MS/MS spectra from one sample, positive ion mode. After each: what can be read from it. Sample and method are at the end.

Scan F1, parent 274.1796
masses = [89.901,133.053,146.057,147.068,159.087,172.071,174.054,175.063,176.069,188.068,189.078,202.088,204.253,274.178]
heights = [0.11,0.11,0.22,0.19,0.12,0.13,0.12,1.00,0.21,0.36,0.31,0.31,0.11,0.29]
assignment = ["","","","","","","C10H8NO2+","","","","","C12H12NO2+ (C5H12 lost)","","C17H24NO2+ precursor"]
ID: C17H24NO2+; most likely C17H23NO2 as [M+H]+. No structure assigned. Estimated probability 0.98. Eluted at 307 s.
Possible structures for C17H23NO2 [M+H]+ (probability): 3-hydroxy-2-octyl-1H-quinolin-4-one, CCCCCCCCc1nc2ccccc2c(O)c1O (in silico), p=6%; 1-hydroxy-2-octylquinolin-4-one, CCCCCCCCc1cc(=O)c2ccccc2n1O, p=5%; something else, p=89%

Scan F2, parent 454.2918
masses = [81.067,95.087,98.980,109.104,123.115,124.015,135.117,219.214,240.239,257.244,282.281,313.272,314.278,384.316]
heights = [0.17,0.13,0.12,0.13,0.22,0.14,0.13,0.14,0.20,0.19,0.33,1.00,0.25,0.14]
assignment = ["","","","","","C2H7NO3P+","C10H15+","","","","C18H36NO+","C19H37O3+","",""]
ID: Level 3: LPE 16:0 | C21H44NO7P | [M+H]+. Eluted at 395 s.

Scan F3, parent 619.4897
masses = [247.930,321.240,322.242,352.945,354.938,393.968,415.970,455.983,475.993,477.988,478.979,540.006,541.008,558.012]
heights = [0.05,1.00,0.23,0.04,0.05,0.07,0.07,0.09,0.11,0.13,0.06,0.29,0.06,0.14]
assignment = ["","C18H34NaO3+","","","","","","","","","","","",""]
ID: The ion is C36H68NaO6+. Estimated probability 0.90. Eluted at 466 s.

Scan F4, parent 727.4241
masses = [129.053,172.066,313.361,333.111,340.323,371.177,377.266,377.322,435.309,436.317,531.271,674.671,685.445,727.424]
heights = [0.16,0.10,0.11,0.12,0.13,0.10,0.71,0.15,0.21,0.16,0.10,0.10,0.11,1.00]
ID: Not annotated. Eluted at 477 s.

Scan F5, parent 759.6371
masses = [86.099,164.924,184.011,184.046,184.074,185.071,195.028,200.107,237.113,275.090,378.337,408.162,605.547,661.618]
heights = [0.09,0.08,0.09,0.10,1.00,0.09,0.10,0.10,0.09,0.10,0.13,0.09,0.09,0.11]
assignment = ["","","","","C5H15NO4P+","C11H9N2O+","","C13H14NO+","","","C24H44NO2+","","",""]
ID: Lipid: SM 38:1;O2 (C43H87N2O6P, [M+H]+). Eluted at 481 s.

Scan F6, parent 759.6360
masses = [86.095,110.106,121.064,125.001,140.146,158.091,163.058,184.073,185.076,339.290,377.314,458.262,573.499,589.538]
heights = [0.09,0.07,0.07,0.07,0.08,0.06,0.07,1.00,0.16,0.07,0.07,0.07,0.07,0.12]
assignment = ["C5H12N+","","C8H9O+","C2H6O4P+","","","","C5H15NO4P+","","C21H39O3+","","","C34H70O4P+",""]
ID: sphingomyelin; SM 38:1;O2; C43H87N2O6P; [M+H]+. Eluted at 485 s.

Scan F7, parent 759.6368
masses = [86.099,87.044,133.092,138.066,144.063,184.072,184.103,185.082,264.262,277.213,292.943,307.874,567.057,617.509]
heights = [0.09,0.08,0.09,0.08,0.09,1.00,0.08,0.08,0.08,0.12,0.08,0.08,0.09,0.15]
assignment = ["","C4H7O2+","","","","C5H15NO4P+","","","","","","","",""]
ID: sphingomyelin; SM 38:1;O2; C43H87N2O6P; [M+H]+. Eluted at 529 s.

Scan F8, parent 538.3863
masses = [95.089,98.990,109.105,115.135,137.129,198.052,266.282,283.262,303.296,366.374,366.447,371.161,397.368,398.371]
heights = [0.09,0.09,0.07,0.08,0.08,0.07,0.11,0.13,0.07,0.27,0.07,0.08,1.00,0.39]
assignment = ["","","","","","C5H13NO5P+","C18H36N+","C18H35O2+","","C24H48NO+","","","C25H49O3+",""]
ID: [M+H]+ of LPE 22:0, C27H56NO7P (rule-based lipid annotation). Eluted at 531 s.

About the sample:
Species named by the depositors: Homo sapiens
Mass spectrometer: maXis
Preparation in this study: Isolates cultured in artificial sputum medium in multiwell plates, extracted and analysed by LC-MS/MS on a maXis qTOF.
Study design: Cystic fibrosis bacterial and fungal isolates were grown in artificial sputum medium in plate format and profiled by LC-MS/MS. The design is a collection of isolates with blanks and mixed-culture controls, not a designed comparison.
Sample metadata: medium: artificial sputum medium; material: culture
Project: CF Strains ASM Media
Repository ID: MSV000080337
